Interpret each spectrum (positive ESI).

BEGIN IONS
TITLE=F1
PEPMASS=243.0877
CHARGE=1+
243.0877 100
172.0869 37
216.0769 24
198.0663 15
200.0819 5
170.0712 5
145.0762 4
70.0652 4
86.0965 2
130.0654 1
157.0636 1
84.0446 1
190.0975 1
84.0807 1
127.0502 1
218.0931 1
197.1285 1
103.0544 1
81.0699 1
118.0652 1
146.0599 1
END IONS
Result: Level 2: lumichrome | C12H10N4O2 | [M+H]+ | n1c2cc(C)c(C)cc2nc2c(=O)[nH]c(=O)[nH]c12. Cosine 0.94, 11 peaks. It comes off at 2.4 min.
Annotated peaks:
  103.0544 C8H7+
  118.0652 C8H8N+
  130.0654 C9H8N+
  145.0762 C9H9N2+
  170.0712 C10H8N3+
  172.0869 C10H10N3+
  198.0663 C11H8N3O+
  200.0819 C11H10N3O+
  216.0769 C11H10N3O2+
  243.0877 C12H11N4O2+ (precursor)

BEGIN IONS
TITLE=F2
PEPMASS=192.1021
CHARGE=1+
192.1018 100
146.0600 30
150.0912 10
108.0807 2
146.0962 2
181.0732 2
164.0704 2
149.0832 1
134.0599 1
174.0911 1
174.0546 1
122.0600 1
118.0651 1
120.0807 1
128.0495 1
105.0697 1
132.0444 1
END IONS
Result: Composition C11H14NO2+; not identified further. (p = 0.93). It comes off at 2.3 min.
Annotated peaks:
  108.0807 C7H10N+
  134.0599 C8H8NO+
  146.0600 C9H8NO+
  146.0962 C10H12N+
  150.0912 C9H12NO+
  164.0704 C9H10NO2+
  192.1018 C11H14NO2+ (precursor)

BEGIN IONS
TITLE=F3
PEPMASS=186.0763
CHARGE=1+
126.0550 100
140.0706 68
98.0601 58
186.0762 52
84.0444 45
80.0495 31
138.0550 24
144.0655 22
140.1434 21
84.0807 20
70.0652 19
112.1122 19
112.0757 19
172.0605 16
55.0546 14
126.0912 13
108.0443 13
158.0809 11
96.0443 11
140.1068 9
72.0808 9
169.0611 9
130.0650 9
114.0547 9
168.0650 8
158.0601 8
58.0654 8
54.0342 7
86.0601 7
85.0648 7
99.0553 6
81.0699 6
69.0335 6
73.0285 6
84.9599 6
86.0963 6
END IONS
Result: Composition C8H12NO4+; not identified further. (p = 1.00). It comes off at 2.2 min.
Candidates, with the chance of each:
  CC(=O)NC1C2OCC(O2)C(O)C1O as [M+H-H2O]+ 0.08
  N-Acetyl-D-Mannosamine, CC(=O)NC(C=O)C(O)C(O)C(O)CO as [M+H-2H2O]+ 0.03
  other 0.89
Annotated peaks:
  54.0342 C3H4N+
  55.0546 C4H7+
  58.0654 C3H8N+
  69.0335 C4H5O+
  70.0652 C4H8N+
  72.0808 C4H10N+
  73.0285 C3H5O2+
  80.0495 C5H6N+
  81.0699 C6H9+
  84.0444 C4H6NO+
  84.0807 C5H10N+
  85.0648 C5H9O+
  86.0601 C4H8NO+
  86.0963 C5H12N+
  96.0443 C5H6NO+
  98.0601 C5H8NO+
  108.0443 C6H6NO+
  112.0757 C6H10NO+
  114.0547 C5H8NO2+
  126.0550 C6H8NO2+
  138.0550 C7H8NO2+
  140.0706 C7H10NO2+
  144.0655 C6H10NO3+
  158.0809 C7H12NO3+
  168.0650 C8H10NO3+
  172.0605 C7H10NO4+
  186.0762 C8H12NO4+ (precursor)

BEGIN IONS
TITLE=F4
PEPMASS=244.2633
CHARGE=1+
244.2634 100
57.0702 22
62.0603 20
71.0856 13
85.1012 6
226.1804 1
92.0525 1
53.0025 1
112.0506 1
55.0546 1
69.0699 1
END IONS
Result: Composition C15H34NO+; not identified further. (p = 1.00). It comes off at 2.7 min.
Annotated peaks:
  57.0702 C4H9+
  62.0603 C2H8NO+
  71.0856 C5H11+
  85.1012 C6H13+
  244.2634 C15H34NO+ (precursor)

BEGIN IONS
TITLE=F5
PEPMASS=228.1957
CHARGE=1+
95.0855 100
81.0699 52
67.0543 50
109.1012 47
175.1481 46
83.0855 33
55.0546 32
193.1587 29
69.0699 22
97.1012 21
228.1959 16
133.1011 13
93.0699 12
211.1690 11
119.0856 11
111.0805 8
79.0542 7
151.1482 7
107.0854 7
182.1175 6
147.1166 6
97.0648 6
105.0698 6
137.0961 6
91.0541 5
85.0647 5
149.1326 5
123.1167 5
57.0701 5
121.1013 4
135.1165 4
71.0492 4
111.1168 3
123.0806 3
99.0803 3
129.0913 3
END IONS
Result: Composition C13H26NO2+; not identified further. (p = 1.00). It comes off at 2.7 min.
Annotated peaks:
  55.0546 C4H7+
  57.0701 C4H9+
  67.0543 C5H7+
  69.0699 C5H9+
  79.0542 C6H7+
  81.0699 C6H9+
  83.0855 C6H11+
  85.0647 C5H9O+
  91.0541 C7H7+
  93.0699 C7H9+
  95.0855 C7H11+
  97.0648 C6H9O+
  97.1012 C7H13+
  105.0698 C8H9+
  107.0854 C8H11+
  109.1012 C8H13+
  111.0805 C7H11O+
  119.0856 C9H11+
  121.1013 C9H13+
  123.1167 C9H15+
  133.1011 C10H13+
  147.1166 C11H15+
  149.1326 C11H17+
  151.1482 C11H19+
  175.1481 C13H19+
  193.1587 C13H21O+
  211.1690 C13H23O2+
  228.1959 C13H26NO2+ (precursor)

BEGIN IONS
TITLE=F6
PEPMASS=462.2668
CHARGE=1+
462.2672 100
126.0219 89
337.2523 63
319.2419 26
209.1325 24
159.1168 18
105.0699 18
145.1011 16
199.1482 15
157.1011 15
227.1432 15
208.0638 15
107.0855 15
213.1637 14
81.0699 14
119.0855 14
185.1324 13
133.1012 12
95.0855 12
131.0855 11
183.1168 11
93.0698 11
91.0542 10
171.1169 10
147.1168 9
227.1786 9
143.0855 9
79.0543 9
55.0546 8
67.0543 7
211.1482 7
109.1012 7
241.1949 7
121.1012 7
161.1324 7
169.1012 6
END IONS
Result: Level 3: related to the [M+H-2H2O]+ ion of Taurocholic acid, CC(CCC(=O)NCCS(=O)(=O)O)C1CCC2C3C(O)CC4CC(O)CCC4(C)C3CC(O)C12C, with -H2O (-18.0106 Da). That gives C26H40NO4S+. The link is tentative. It comes off at 2.6 min.
Annotated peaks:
  55.0546 C4H7+
  67.0543 C5H7+
  79.0543 C6H7+
  81.0699 C6H9+
  91.0542 C7H7+
  93.0698 C7H9+
  95.0855 C7H11+
  105.0699 C8H9+
  107.0855 C8H11+
  109.1012 C8H13+
  119.0855 C9H11+
  121.1012 C9H13+
  126.0219 C2H8NO3S+
  131.0855 C10H11+
  133.1012 C10H13+
  143.0855 C11H11+
  145.1011 C11H13+
  147.1168 C11H15+
  157.1011 C12H13+
  159.1168 C12H15+
  161.1324 C12H17+
  169.1012 C13H13+
  171.1169 C13H15+
  183.1168 C14H15+
  185.1324 C14H17+
  199.1482 C15H19+
  208.0638 C7H14NO4S+
  209.1325 C16H17+
  211.1482 C16H19+
  213.1637 C16H21+
  227.1786 C17H23+
  241.1949 C18H25+
  319.2419 C24H31+
  337.2523 C24H33O+
  462.2672 C26H40NO4S+ (precursor)

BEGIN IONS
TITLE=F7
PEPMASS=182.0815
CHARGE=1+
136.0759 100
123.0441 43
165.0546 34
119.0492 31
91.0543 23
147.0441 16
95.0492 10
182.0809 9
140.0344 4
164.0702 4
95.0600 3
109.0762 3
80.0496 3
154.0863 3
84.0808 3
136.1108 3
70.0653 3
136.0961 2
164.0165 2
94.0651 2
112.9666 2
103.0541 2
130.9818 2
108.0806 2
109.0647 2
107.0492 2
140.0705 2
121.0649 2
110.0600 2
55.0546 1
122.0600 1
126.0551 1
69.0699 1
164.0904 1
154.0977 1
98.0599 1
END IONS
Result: C9H11NO3, seen as [M+H]+. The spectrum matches Tyrosine, NC(Cc1ccc(O)cc1)C(=O)O (MSI level 2). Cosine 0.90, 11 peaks. It comes off at 2.2 min.
Annotated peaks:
  91.0543 C7H7+
  95.0492 C6H7O+
  103.0541 C8H7+
  107.0492 C7H7O+
  109.0647 C7H9O+
  119.0492 C8H7O+
  121.0649 C8H9O+
  123.0441 C7H7O2+
  136.0759 C8H10NO+
  147.0441 C9H7O2+
  165.0546 C9H9O3+
  182.0809 C9H12NO3+ (precursor)

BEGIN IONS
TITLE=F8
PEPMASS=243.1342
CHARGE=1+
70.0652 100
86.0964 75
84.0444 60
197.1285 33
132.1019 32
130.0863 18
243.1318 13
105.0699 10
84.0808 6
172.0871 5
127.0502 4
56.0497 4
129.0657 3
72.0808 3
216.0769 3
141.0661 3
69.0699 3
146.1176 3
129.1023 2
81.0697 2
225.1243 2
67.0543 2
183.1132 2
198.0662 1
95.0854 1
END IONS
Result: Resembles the [M+H]+ spectrum of Pyroglutamylvaline (CC(C)C(NC(=O)C1CCC(=O)N1)C(=O)O, m/z 229.1183); the precursor differs by +CH2. That gives C11H18N2O4 ([M+H]+). Treat the relationship as a lead only. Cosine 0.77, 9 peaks. It comes off at 2.3 min.
Annotated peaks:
  56.0497 C3H6N+
  69.0699 C5H9+
  70.0652 C4H8N+
  72.0808 C4H10N+
  84.0444 C4H6NO+
  84.0808 C5H10N+
  86.0964 C5H12N+
  129.0657 C5H9N2O2+
  130.0863 C6H12NO2+
  132.1019 C6H14NO2+
  183.1132 C9H15N2O2+
  197.1285 C10H17N2O2+
  225.1243 C11H17N2O3+
  243.1318 C11H19N2O4+ (precursor)

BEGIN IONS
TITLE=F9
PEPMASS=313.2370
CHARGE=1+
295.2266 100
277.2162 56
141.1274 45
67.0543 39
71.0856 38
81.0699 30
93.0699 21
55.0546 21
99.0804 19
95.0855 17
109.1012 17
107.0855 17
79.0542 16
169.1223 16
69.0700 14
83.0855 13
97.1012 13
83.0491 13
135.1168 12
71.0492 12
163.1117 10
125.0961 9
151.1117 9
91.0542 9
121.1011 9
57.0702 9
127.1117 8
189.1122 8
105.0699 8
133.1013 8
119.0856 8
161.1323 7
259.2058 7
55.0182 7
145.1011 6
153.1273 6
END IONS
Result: Level 3: related to FA 18:3;O, with +H2O (+18.0106 Da). Ion formula C18H33O4+. Probably water added: a hydrated form, or a less dehydrated ion of the same compound; the site is not known. The formula is firmer than the structure. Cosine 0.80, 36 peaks. It comes off at 2.7 min.
Annotated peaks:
  55.0546 C4H7+
  57.0702 C4H9+
  67.0543 C5H7+
  69.0700 C5H9+
  71.0492 C4H7O+
  71.0856 C5H11+
  79.0542 C6H7+
  81.0699 C6H9+
  83.0491 C5H7O+
  83.0855 C6H11+
  91.0542 C7H7+
  93.0699 C7H9+
  95.0855 C7H11+
  97.1012 C7H13+
  99.0804 C6H11O+
  105.0699 C8H9+
  107.0855 C8H11+
  109.1012 C8H13+
  119.0856 C9H11+
  121.1011 C9H13+
  125.0961 C8H13O+
  127.1117 C8H15O+
  133.1013 C10H13+
  135.1168 C10H15+
  141.1274 C9H17O+
  145.1011 C11H13+
  151.1117 C10H15O+
  153.1273 C10H17O+
  161.1323 C12H17+
  163.1117 C11H15O+
  169.1223 C10H17O2+
  277.2162 C18H29O2+
  295.2266 C18H31O3+

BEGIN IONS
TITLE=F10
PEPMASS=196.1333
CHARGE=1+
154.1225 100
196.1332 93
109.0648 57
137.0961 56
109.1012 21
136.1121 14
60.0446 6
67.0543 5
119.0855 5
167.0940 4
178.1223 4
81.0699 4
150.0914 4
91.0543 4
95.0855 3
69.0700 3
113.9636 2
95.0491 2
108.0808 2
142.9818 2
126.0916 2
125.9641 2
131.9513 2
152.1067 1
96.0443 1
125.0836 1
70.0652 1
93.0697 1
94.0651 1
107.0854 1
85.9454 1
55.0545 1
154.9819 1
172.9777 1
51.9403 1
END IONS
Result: Composition C11H18NO2+; not identified further. (p = 1.00). It comes off at 2.4 min.
Annotated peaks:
  60.0446 C2H6NO+
  67.0543 C5H7+
  109.0648 C7H9O+
  109.1012 C8H13+
  119.0855 C9H11+
  136.1121 C9H14N+
  137.0961 C9H13O+
  154.1225 C9H16NO+
  196.1332 C11H18NO2+ (precursor)

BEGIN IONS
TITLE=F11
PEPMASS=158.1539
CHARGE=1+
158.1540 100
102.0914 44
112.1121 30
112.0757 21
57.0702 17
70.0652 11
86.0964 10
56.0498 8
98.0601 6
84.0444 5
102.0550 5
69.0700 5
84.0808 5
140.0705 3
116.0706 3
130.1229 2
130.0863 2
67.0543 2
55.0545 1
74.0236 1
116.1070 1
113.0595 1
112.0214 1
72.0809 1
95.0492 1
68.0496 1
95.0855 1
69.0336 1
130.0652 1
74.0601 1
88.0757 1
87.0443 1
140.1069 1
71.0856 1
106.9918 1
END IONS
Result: C9H20NO+; most likely C9H19NO as [M+H]+. No structure assigned. (p = 0.98). It comes off at 2.7 min.
Candidates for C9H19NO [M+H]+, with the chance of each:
  N,N-dibutylformamide, CCCCN(C=O)CCCC 0.12
  N-(2-methylpropyl)pentanamide, CCCCC(=O)NCC(C)C 0.04
  other 0.84
Annotated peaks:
  56.0498 C3H6N+
  57.0702 C4H9+
  69.0700 C5H9+
  70.0652 C4H8N+
  84.0808 C5H10N+
  86.0964 C5H12N+
  102.0914 C5H12NO+
  112.1121 C7H14N+
  130.1229 C7H16NO+
  158.1540 C9H20NO+ (precursor)

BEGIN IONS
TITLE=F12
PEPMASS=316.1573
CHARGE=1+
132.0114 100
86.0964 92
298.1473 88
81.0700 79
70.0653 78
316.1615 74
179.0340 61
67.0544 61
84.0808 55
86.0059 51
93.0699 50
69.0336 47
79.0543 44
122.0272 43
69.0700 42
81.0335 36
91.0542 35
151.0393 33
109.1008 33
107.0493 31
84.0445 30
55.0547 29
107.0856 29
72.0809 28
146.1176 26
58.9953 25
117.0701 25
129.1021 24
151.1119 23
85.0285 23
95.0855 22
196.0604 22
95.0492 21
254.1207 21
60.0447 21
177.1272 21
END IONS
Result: Unassigned. It comes off at 2.4 min.

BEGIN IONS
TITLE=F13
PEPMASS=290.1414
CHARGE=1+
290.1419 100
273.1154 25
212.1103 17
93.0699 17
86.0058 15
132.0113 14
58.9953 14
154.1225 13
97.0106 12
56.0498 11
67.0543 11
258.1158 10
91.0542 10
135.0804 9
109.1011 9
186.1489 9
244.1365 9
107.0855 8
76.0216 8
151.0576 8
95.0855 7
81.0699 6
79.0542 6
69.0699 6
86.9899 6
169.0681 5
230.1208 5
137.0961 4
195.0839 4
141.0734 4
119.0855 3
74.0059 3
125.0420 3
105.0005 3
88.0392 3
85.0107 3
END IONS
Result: C13H24NO4S+; most likely C13H23NO4S as [M+H]+. No structure assigned. Class: Carboxylic acids and derivatives. (p = 0.99). It comes off at 2.4 min.
Candidates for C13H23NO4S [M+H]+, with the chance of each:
  COC(=O)CCCCCCCC1NC(C(=O)O)CS1 (in silico) 0.19
  other 0.81
Annotated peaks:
  56.0498 C3H6N+
  58.9953 C2H3S+
  67.0543 C5H7+
  69.0699 C5H9+
  74.0059 C2H4NS+
  76.0216 C2H6NS+
  79.0542 C6H7+
  81.0699 C6H9+
  85.0107 C4H5S+
  86.0058 C3H4NS+
  86.9899 C3H3OS+
  88.0392 C3H6NO2+
  91.0542 C7H7+
  93.0699 C7H9+
  95.0855 C7H11+
  97.0106 C5H5S+
  105.0005 C3H5O2S+
  107.0855 C8H11+
  109.1011 C8H13+
  119.0855 C9H11+
  125.0420 C7H9S+
  132.0113 C4H6NO2S+
  135.0804 C9H11O+
  137.0961 C9H13O+
  141.0734 C8H13S+
  151.0576 C9H11S+
  154.1225 C9H16NO+
  169.0681 C9H13OS+
  186.1489 C10H20NO2+
  195.0839 C11H15OS+
  212.1103 C11H18NOS+
  230.1208 C11H20NO2S+
  244.1365 C12H22NO2S+
  258.1158 C12H20NO3S+
  273.1154 C13H21O4S+
  290.1419 C13H24NO4S+ (precursor)

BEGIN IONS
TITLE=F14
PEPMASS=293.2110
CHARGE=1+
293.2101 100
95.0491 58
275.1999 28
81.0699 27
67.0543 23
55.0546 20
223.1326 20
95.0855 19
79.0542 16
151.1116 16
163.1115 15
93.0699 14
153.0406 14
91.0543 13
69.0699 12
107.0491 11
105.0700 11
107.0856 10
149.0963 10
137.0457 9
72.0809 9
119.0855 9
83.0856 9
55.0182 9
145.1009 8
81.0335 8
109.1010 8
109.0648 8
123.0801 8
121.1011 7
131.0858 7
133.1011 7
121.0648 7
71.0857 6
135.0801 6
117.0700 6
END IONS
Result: Composition C18H29O3+; not identified further. Class: Fatty Acyls. (p = 1.00). It comes off at 2.5 min.
Annotated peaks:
  55.0182 C3H3O+
  55.0546 C4H7+
  67.0543 C5H7+
  69.0699 C5H9+
  71.0857 C5H11+
  79.0542 C6H7+
  81.0335 C5H5O+
  81.0699 C6H9+
  83.0856 C6H11+
  91.0543 C7H7+
  93.0699 C7H9+
  95.0491 C6H7O+
  95.0855 C7H11+
  105.0700 C8H9+
  107.0491 C7H7O+
  107.0856 C8H11+
  109.0648 C7H9O+
  109.1010 C8H13+
  117.0700 C9H9+
  119.0855 C9H11+
  121.0648 C8H9O+
  121.1011 C9H13+
  123.0801 C8H11O+
  131.0858 C10H11+
  133.1011 C10H13+
  135.0801 C9H11O+
  145.1009 C11H13+
  149.0963 C10H13O+
  151.1116 C10H15O+
  163.1115 C11H15O+
  223.1326 C13H19O3+
  275.1999 C18H27O2+
  293.2101 C18H29O3+ (precursor)

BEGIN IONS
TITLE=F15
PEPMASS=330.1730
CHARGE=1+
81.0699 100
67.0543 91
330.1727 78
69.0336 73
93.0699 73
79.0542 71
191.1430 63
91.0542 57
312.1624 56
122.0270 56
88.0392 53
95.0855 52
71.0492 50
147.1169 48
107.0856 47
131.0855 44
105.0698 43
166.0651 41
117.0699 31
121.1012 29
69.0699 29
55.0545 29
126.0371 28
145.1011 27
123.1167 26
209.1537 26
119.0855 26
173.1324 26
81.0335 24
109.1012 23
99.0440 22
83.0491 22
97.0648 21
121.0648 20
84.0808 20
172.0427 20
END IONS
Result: Composition C16H28NO4S+; not identified further. (p = 0.96). It comes off at 2.5 min.
Annotated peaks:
  55.0545 C4H7+
  67.0543 C5H7+
  69.0336 C4H5O+
  69.0699 C5H9+
  71.0492 C4H7O+
  79.0542 C6H7+
  81.0335 C5H5O+
  81.0699 C6H9+
  83.0491 C5H7O+
  84.0808 C5H10N+
  88.0392 C3H6NO2+
  91.0542 C7H7+
  93.0699 C7H9+
  95.0855 C7H11+
  97.0648 C6H9O+
  99.0440 C5H7O2+
  105.0698 C8H9+
  107.0856 C8H11+
  109.1012 C8H13+
  117.0699 C9H9+
  119.0855 C9H11+
  121.0648 C8H9O+
  121.1012 C9H13+
  122.0270 C3H8NO2S+
  123.1167 C9H15+
  126.0371 C6H8NS+
  131.0855 C10H11+
  145.1011 C11H13+
  147.1169 C11H15+
  166.0651 C12H8N+
  172.0427 C7H10NO2S+
  173.1324 C13H17+
  191.1430 C13H19O+
  209.1537 C13H21O2+
  312.1624 C16H26NO3S+
  330.1727 C16H28NO4S+ (precursor)

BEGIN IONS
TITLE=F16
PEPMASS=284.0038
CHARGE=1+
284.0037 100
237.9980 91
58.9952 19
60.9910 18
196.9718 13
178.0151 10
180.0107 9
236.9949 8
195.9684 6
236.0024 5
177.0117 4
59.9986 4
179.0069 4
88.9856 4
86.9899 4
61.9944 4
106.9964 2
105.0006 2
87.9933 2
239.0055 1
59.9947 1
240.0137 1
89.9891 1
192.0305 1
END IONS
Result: No confident match or formula. It comes off at 2.4 min.

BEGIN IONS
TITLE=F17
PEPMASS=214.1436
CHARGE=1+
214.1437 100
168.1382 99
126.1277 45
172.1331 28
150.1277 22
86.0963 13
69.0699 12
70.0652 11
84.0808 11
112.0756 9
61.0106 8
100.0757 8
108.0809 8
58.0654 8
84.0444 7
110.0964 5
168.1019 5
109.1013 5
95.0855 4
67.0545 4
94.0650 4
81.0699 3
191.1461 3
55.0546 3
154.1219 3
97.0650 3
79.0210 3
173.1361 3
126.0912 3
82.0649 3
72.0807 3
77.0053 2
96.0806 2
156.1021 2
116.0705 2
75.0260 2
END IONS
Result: C11H20NO3+; most likely C11H19NO3 as [M+H]+. No structure assigned. Class: Carboxylic acids and derivatives. (p = 0.95). It comes off at 2.6 min.
Candidates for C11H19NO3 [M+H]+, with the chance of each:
  4-methyl-2-[[(Z)-4-oxopent-2-en-2-yl]amino]pentanoic acid, CC(=O)C=C(C)NC(CC(C)C)C(=O)O 0.30
  CCC(C)C(NC(C)=CC(C)=O)C(=O)O (in silico) 0.03
  other 0.67
Annotated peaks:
  58.0654 C3H8N+
  69.0699 C5H9+
  70.0652 C4H8N+
  84.0444 C4H6NO+
  84.0808 C5H10N+
  86.0963 C5H12N+
  100.0757 C5H10NO+
  108.0809 C7H10N+
  109.1013 C8H13+
  110.0964 C7H12N+
  112.0756 C6H10NO+
  126.1277 C8H16N+
  150.1277 C10H16N+
  168.1019 C9H14NO2+
  168.1382 C10H18NO+
  172.1331 C9H18NO2+
  214.1437 C11H20NO3+ (precursor)

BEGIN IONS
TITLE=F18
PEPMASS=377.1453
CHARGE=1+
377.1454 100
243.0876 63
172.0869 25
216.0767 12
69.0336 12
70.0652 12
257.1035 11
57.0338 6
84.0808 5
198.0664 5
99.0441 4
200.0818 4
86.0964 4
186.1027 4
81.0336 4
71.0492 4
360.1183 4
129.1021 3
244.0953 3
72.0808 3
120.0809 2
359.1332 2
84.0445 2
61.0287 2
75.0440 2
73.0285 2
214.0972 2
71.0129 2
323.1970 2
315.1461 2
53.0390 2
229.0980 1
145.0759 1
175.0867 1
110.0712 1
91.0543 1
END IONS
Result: Level 3: C17H20N4O6 | [M+H]+ | Riboflavin or isomer | Cc1cc2nc3c(O)nc(=O)nc-3n(CC(O)C(O)C(O)CO)c2cc1C. Compound class: Pteridines and derivatives. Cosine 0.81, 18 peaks. It comes off at 2.4 min.
Annotated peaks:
  53.0390 C4H5+
  57.0338 C3H5O+
  61.0287 C2H5O2+
  69.0336 C4H5O+
  71.0129 C3H3O2+
  71.0492 C4H7O+
  73.0285 C3H5O2+
  75.0440 C3H7O2+
  81.0336 C5H5O+
  99.0441 C5H7O2+
  172.0869 C10H10N3+
  198.0664 C11H8N3O+
  200.0818 C11H10N3O+
  214.0972 C12H12N3O+
  216.0767 C11H10N3O2+
  243.0876 C12H11N4O2+
  377.1454 C17H21N4O6+ (precursor)

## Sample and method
Source: Mus musculus
Instrument: Q Exactive
Study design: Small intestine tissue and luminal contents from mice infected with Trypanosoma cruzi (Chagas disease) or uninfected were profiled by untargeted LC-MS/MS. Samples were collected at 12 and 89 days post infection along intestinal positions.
Run details: health: healthy; time: 89 days post infection; setting: jejunum; material: small intestine tissue; method: C8 reverse phase, positive mode, Q Exactive ddMS2; treatment: uninfected control; distance from anus: 35 cm
Dataset: Mice GIMap Small-Intestine Positive
